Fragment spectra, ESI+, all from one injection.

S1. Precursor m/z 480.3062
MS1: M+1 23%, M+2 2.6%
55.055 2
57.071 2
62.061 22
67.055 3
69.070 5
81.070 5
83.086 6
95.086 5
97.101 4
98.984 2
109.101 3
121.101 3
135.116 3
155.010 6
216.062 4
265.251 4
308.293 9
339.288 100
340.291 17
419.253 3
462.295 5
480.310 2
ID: [M+H]+ of LPE 18:1, C23H46NO7P (rule-based lipid annotation). Retention time: 10.3 min. Energy setting: 30.
Peak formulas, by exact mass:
62.061: C2H8NO+
69.070: C5H9+
81.070: C6H9+
83.086: C6H11+
95.086: C7H11+
155.010: C3H8O5P+
308.293: C20H38NO+ loss of C3H9O6P
339.288: C21H39O3+ loss of C2H8NO4P
480.310: C23H47NO7P+ precursor

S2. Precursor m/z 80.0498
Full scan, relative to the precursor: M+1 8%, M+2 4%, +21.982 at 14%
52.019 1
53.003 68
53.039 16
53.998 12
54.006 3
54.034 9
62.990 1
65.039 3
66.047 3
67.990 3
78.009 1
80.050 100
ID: Not annotated. Retention time: 10.3 min. Energy setting: 30.

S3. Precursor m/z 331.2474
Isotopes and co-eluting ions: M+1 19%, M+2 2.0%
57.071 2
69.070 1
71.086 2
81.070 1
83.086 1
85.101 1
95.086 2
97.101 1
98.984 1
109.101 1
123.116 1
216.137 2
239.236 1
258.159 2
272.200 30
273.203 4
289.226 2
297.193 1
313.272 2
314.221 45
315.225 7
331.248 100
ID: Unknown. Retention time: 10.3 min. Energy setting: 30.

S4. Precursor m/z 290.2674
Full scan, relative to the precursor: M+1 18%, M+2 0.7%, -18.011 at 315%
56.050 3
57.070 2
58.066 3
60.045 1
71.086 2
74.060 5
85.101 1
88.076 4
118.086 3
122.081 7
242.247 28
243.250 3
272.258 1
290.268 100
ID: Composition C16H36NO3+; not identified further. Likely class: Organonitrogen compounds. Retention time: 10.4 min. Energy setting: 30.
Peak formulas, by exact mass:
56.050: C3H6N+
57.070: C4H9+
58.066: C3H8N+
71.086: C5H11+
74.060: C3H8NO+
88.076: C4H10NO+
118.086: C5H12NO2+ loss of C11H24O
122.081: C4H12NO3+ loss of C12H24
242.247: C15H32NO+ loss of CH4O2
272.258: C16H34NO2+ loss of H2O
290.268: C16H36NO3+ precursor

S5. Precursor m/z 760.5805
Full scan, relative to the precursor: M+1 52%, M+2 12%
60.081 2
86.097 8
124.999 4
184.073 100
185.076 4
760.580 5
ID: PC 34:1, C42H82NO8P, [M+H]+; phosphatidylcholine by its class-specific fragments. Retention time: 10.4 min. Energy setting: 30.
Peak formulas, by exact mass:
86.097: C5H12N+
184.073: C5H15NO4P+
760.580: C42H83NO8P+ precursor

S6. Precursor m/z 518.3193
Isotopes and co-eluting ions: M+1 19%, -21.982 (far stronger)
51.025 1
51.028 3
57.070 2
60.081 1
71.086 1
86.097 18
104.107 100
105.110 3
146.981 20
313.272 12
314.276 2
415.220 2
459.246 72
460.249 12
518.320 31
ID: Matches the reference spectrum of LPC 16:0: C24H50NO7P, ion [M+Na]+. Belongs to lysophosphatidylcholine. Retention time: 10.4 min. Energy setting: 30.
Peak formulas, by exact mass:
57.070: C4H9+
60.081: C3H10N+
71.086: C5H11+
86.097: C5H12N+
104.107: C5H14NO+
146.981: C2H5NaO4P+
518.320: C24H50NNaO7P+ precursor

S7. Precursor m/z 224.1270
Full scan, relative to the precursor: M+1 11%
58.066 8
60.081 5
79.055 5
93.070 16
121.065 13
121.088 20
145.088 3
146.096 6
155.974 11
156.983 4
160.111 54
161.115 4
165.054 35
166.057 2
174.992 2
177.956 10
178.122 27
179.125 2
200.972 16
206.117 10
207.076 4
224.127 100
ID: Composition C12H18NO3+; not identified further. Retention time: 10.4 min. Energy setting: 30.
Peak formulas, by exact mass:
58.066: C3H8N+ loss of C9H10O3
60.081: C3H10N+ loss of C9H8O3
79.055: C6H7+ loss of C6H11NO3
93.070: C7H9+ loss of C5H9NO3
121.065: C8H9O+ loss of C4H9NO2
121.088: C8H11N+•
146.096: C10H12N+ loss of C2H6O3
160.111: C11H14N+ loss of CH2O2 + H2O
165.054: C9H9O3+ loss of C3H9N
178.122: C11H16NO+ loss of CH2O2
206.117: C12H16NO2+ loss of H2O
224.127: C12H18NO3+ precursor

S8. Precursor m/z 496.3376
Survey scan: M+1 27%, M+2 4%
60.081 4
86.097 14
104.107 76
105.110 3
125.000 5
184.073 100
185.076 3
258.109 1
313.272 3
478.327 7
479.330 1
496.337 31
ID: lysophosphatidylcholine; LPC 16:0; C24H50NO7P; [M+H]+. Retention time: 10.4 min. Energy setting: 30.
Peak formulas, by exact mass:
60.081: C3H10N+
86.097: C5H12N+
104.107: C5H14NO+
125.000: C2H6O4P+
184.073: C5H15NO4P+
478.327: C24H49NO6P+ loss of H2O
496.337: C24H51NO7P+ precursor

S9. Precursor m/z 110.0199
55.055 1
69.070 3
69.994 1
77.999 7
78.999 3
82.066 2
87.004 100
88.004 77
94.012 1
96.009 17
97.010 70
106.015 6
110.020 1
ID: No confident match or formula. Retention time: 10.4 min. Energy setting: 30.

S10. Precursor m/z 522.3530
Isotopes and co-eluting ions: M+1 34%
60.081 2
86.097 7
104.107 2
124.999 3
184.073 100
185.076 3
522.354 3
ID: lysophosphatidylcholine; LPC 18:1; C26H52NO7P; [M+H]+. Retention time: 10.4 min. Energy setting: 30.
Peak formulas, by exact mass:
86.097: C5H12N+
184.073: C5H15NO4P+
522.354: C26H53NO7P+ precursor

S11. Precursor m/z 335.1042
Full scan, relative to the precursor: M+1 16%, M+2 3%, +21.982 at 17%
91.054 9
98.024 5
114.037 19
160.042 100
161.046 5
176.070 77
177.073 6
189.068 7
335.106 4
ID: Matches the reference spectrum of Penicillin G. Formula C16H18N2O4S, ion [M+H]+, structure CC1(C)SC2C(NC(=O)Cc3ccccc3)C(=O)N2C1C(=O)O. Belongs to Carboxylic acids and derivatives. Retention time: 10.4 min. Energy setting: 30.
Peak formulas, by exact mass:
114.037: C5H8NS+
160.042: C6H10NO2S+ loss of C10H9NO2
176.070: C10H10NO2+ loss of C6H9NO2S
189.068: C7H13N2O2S+ loss of C9H6O2
335.106: C16H19N2O4S+ precursor

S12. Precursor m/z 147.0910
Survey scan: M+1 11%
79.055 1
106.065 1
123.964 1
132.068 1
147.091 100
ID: Composition C9H11N2+; not identified further. Retention time: 10.4 min. Energy setting: 30.
Peak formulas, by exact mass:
79.055: C6H7+ loss of C3H4N2
106.065: C7H8N+ loss of C2H3N
132.068: C8H8N2+•
147.091: C9H11N2+ precursor

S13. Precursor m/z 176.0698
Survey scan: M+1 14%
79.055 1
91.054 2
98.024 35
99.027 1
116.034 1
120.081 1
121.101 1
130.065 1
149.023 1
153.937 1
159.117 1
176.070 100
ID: Composition C10H10NO2+; not identified further. Possibly formed in the source. Retention time: 10.4 min. Energy setting: 30.
Peak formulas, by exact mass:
91.054: C7H7+ loss of C3H3NO2
98.024: C4H4NO2+ loss of C6H6
176.070: C10H10NO2+ precursor

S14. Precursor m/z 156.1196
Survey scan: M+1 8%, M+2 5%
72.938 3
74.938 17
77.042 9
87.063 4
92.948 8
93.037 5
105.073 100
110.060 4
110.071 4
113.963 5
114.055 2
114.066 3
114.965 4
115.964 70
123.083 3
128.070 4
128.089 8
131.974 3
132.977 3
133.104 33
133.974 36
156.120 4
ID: No annotation. Retention time: 10.4 min. Energy setting: 30.

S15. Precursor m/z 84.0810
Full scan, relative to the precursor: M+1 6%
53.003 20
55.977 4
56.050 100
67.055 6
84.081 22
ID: Composition C5H10N+; not identified further. Retention time: 10.4 min. Energy setting: 30.
Peak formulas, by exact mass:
56.050: C3H6N+ loss of C2H4
67.055: C5H7+ loss of NH3
84.081: C5H10N+ precursor
Chance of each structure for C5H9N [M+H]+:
Pentanenitrile, CCCCC#N, p=0.31
2-methyl-3-methylideneazetidine, C=C1CNC1C, p=0.04
other, p=0.65

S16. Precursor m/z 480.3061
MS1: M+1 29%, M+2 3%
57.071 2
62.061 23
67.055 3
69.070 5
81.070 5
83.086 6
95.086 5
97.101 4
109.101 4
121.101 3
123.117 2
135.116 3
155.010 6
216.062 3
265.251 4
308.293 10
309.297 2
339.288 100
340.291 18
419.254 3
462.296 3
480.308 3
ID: [M+H]+ of LPE 18:1, C23H46NO7P (rule-based lipid annotation). Retention time: 10.4 min. Energy setting: 30.
Peak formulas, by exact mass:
62.061: C2H8NO+
69.070: C5H9+
81.070: C6H9+
83.086: C6H11+
95.086: C7H11+
97.101: C7H13+
155.010: C3H8O5P+
308.293: C20H38NO+ loss of C3H9O6P
339.288: C21H39O3+ loss of C2H8NO4P
480.308: C23H47NO7P+ precursor

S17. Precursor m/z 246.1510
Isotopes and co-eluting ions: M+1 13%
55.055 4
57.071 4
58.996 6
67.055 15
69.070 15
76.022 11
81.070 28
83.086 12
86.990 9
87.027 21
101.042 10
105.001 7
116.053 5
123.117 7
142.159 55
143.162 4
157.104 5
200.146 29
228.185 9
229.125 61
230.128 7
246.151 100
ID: Composition C12H24NO2S+; not identified further. Likely class: Carboxylic acids and derivatives. Retention time: 10.4 min. Energy setting: 30.
Peak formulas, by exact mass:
55.055: C4H7+ loss of C8H17NO2S
57.071: C4H9+ loss of C8H15NO2S
58.996: C2H3S+ loss of C10H21NO2
67.055: C5H7+ loss of C7H17NO2S
69.070: C5H9+ loss of C7H15NO2S
76.022: C2H6NS+ loss of C10H18O2
81.070: C6H9+ loss of C6H15NO2S
83.086: C6H11+ loss of C6H13NO2S
86.990: C3H3OS+ loss of C9H21NO
87.027: C4H7S+ loss of C8H17NO2
101.042: C5H9S+ loss of C7H15NO2
105.001: C3H5O2S+ loss of C9H19N
116.053: C5H10NS+ loss of C7H14O2
123.117: C9H15+ loss of C3H9NO2S
142.159: C9H20N+ loss of C3H4O2S
157.104: C9H17S+ loss of C3H7NO2
200.146: C11H22NS+ loss of CH2O2
229.125: C12H21O2S+ loss of NH3
246.151: C12H24NO2S+ precursor

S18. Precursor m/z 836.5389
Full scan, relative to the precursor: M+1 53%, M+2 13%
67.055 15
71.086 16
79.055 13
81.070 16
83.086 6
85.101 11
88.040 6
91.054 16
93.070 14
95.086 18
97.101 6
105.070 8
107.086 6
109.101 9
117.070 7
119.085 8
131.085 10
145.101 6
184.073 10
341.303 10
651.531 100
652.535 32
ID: PS 40:6, C46H78NO10P, [M+H]+; phosphatidylserine by its class-specific fragments. Retention time: 10.5 min. Energy setting: 30.
Peak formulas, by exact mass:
67.055: C5H7+
71.086: C5H11+
79.055: C6H7+
81.070: C6H9+
83.086: C6H11+
85.101: C6H13+
88.040: C3H6NO2+
91.054: C7H7+
93.070: C7H9+
95.086: C7H11+
97.101: C7H13+
105.070: C8H9+
107.086: C8H11+
109.101: C8H13+
117.070: C9H9+
119.085: C9H11+
131.085: C10H11+
145.101: C11H13+

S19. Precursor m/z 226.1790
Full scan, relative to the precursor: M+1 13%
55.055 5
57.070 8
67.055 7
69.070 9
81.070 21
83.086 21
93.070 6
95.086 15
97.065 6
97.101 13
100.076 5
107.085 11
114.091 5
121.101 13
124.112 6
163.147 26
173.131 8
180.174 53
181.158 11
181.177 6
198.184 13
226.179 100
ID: Composition C13H24NO2+; not identified further. Retention time: 10.5 min. Energy setting: 30.
Peak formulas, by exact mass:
55.055: C4H7+ loss of C9H17NO2
57.070: C4H9+ loss of C9H15NO2
67.055: C5H7+ loss of C8H17NO2
69.070: C5H9+ loss of C8H15NO2
81.070: C6H9+ loss of C7H15NO2
83.086: C6H11+ loss of C7H13NO2
93.070: C7H9+ loss of C6H15NO2
95.086: C7H11+ loss of C6H13NO2
97.065: C6H9O+ loss of C7H15NO
97.101: C7H13+ loss of C6H11NO2
100.076: C5H10NO+ loss of C8H14O
107.085: C8H11+ loss of C5H13NO2
114.091: C6H12NO+ loss of C7H12O
121.101: C9H13+ loss of C4H11NO2
124.112: C8H14N+ loss of C5H10O2
163.147: C12H19+ loss of CH5NO2
173.131: C13H17+ loss of 2 H2O + NH3
180.174: C12H22N+ loss of CH2O2
181.158: C12H21O+ loss of CH3NO
198.184: C12H24NO+ loss of CO
226.179: C13H24NO2+ precursor
Chance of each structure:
13-amino-13-oxotridecanoic acid, NC(=O)CCCCCCCCCCCC(=O)O as [M+H-H2O]+ (in silico), p=0.09
azacyclotetradecane-2,14-dione, O=C1CCCCCCCCCCCC(=O)N1 as [M+H]+, p=0.03
12-(methylamino)-12-oxododecanoic acid, CNC(=O)CCCCCCCCCCC(=O)O as [M+H-H2O]+, p=0.03
other, p=0.85

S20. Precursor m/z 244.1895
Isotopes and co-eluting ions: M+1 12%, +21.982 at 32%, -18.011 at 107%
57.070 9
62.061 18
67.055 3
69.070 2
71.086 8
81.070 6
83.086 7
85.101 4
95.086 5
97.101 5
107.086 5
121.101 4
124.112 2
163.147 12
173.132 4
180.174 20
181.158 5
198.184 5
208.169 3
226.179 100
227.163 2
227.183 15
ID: Likely formula C13H25NO3 ([M+H]+, ion C13H26NO3+). Retention time: 10.5 min. Energy setting: 30.
Peak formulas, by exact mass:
57.070: C4H9+ loss of C9H17NO3
62.061: C2H8NO+ loss of C11H18O2
71.086: C5H11+ loss of C8H15NO3
81.070: C6H9+ loss of C7H17NO3
83.086: C6H11+ loss of C7H15NO3
95.086: C7H11+ loss of C6H15NO3
97.101: C7H13+ loss of C6H13NO3
107.086: C8H11+ loss of C5H15NO3
121.101: C9H13+ loss of C4H13NO3
163.147: C12H19+ loss of CH7NO3
180.174: C12H22N+ loss of CH2O2 + H2O
181.158: C12H21O+ loss of CH5NO2
198.184: C12H24NO+ loss of CH2O2
226.179: C13H24NO2+ loss of H2O

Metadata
Sample origin: Homo sapiens
Strain: RKO
Material: colorectal cancer cells
Method: positive mode, HSS T3 reversed phase
Treatment: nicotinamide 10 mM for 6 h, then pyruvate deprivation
Time: 72 h pyruvate deprivation
Sample: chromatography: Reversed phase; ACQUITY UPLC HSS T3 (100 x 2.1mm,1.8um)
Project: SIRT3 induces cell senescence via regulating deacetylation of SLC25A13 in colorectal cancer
